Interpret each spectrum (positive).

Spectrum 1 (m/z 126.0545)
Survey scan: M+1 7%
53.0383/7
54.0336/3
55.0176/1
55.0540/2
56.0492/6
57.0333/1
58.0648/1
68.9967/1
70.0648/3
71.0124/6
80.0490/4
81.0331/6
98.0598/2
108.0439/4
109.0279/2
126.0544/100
C6H8NO2+; most likely C6H7NO2 as [M+H]+. No structure assigned. (p = 0.99). Retention 1.6 min. Energy setting: 35.
Candidates for C6H7NO2 [M+H]+, with the chance of each: 6% 2-methyl-4H-1,4-oxazepin-5-one, CC1=CNC(=O)C=CO1; 4% Cc1occc(=O)c1N (in silico); 3% Cc1c(N)occc1=O (in silico); 87% none of these

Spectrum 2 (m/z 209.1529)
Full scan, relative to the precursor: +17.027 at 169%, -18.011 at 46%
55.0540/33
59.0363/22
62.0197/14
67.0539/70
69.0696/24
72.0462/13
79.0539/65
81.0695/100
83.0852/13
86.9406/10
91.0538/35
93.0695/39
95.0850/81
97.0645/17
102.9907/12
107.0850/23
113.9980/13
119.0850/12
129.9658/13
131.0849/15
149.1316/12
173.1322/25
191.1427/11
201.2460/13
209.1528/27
Composition C13H21O2+; not identified further. (p = 1.00). Retention 1.7 min. Energy setting: 35.

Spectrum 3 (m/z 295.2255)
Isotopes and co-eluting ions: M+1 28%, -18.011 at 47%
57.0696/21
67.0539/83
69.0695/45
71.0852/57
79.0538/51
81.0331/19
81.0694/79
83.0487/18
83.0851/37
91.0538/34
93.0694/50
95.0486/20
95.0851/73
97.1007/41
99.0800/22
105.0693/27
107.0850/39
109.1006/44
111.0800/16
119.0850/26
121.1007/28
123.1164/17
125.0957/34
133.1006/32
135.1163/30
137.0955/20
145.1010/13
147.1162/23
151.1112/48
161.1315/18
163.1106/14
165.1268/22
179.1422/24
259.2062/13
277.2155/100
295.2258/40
Composition C18H31O3+; not identified further. (p = 1.00). Retention 1.7 min. Energy setting: 35.

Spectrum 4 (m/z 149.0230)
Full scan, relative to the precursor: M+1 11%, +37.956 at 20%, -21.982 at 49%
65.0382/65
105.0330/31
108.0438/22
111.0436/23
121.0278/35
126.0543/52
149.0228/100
Composition C8H5O3+; not identified further. (p = 1.00). Retention 1.4 min. Energy setting: 35.

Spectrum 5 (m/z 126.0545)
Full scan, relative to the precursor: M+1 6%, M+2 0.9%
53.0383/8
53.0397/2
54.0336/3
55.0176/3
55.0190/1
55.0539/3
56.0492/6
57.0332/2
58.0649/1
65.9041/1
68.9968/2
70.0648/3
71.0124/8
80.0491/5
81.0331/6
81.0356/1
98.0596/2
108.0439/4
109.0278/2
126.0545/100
Composition C6H8NO2+; not identified further. (p = 1.00). Retention 1.5 min. Energy setting: 35.

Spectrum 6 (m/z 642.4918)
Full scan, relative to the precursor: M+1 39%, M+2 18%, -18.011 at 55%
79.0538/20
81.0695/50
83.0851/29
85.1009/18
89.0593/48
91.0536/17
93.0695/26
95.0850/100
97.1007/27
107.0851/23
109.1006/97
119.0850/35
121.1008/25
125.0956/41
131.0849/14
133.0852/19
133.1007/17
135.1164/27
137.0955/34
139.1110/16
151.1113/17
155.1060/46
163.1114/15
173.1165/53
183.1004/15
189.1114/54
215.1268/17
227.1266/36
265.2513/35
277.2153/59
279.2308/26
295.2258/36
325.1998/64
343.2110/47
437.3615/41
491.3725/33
Ion formula probably C36H68NO8+. (p = 0.70). Retention 1.7 min. Energy setting: 35.

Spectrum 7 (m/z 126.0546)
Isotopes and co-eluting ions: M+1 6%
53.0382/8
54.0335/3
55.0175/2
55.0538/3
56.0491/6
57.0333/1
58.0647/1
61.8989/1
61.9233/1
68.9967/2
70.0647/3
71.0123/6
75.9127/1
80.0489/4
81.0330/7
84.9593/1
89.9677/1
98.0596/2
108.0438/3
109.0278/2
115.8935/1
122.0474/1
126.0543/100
Composition C6H8NO2+; not identified further. (p = 1.00). Retention 1.4 min. Energy setting: 35.

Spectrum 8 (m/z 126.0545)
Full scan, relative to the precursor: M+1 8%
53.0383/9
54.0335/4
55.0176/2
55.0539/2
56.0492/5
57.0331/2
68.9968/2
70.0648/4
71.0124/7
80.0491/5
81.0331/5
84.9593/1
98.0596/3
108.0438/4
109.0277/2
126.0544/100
Composition C6H8NO2+; not identified further. (p = 1.00). Retention 1.3 min. Energy setting: 35.

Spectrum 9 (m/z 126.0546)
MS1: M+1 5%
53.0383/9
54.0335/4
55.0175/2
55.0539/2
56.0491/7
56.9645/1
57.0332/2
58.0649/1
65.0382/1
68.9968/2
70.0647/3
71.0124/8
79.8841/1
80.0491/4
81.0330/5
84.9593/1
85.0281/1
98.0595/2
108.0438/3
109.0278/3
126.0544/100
Composition C6H8NO2+; not identified further. (p = 1.00). Retention 1.4 min. Energy setting: 35.

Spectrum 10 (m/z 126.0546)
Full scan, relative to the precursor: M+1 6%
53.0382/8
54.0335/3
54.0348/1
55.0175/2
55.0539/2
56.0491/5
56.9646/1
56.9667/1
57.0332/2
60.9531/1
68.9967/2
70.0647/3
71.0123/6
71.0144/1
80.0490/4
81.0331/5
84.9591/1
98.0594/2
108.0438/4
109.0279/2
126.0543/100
Composition C6H8NO2+; not identified further. (p = 1.00). Retention 1.6 min. Energy setting: 35.

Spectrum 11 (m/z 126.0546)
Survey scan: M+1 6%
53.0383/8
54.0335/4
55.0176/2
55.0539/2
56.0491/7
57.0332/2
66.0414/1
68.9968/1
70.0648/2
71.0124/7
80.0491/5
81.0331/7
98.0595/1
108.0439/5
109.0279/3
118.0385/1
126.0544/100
Composition C6H8NO2+; not identified further. (p = 1.00). Retention 1.5 min. Energy setting: 35.

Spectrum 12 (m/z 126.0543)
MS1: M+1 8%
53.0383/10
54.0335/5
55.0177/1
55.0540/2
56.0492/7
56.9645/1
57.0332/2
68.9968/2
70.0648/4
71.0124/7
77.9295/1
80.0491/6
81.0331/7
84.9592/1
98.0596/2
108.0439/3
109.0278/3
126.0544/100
C6H8NO2+; most likely C6H7NO2 as [M+H]+. No structure assigned. (p = 0.99). Retention 1.7 min. Energy setting: 35.
Candidates for C6H7NO2 [M+H]+, with the chance of each: 6% 2-methyl-4H-1,4-oxazepin-5-one, CC1=CNC(=O)C=CO1; 4% Cc1occc(=O)c1N (in silico); 3% Cc1c(N)occc1=O (in silico); 87% none of these

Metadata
Sample origin: Homo sapiens
Instrument: Obitrap ID-X Tribrid
This injection: material: tibial bone; time: 872 days post-mortem; method: HILIC, positive ESI, metabolomics; clinical group: deceased body donor; decomposition stage: Skeletonised
Data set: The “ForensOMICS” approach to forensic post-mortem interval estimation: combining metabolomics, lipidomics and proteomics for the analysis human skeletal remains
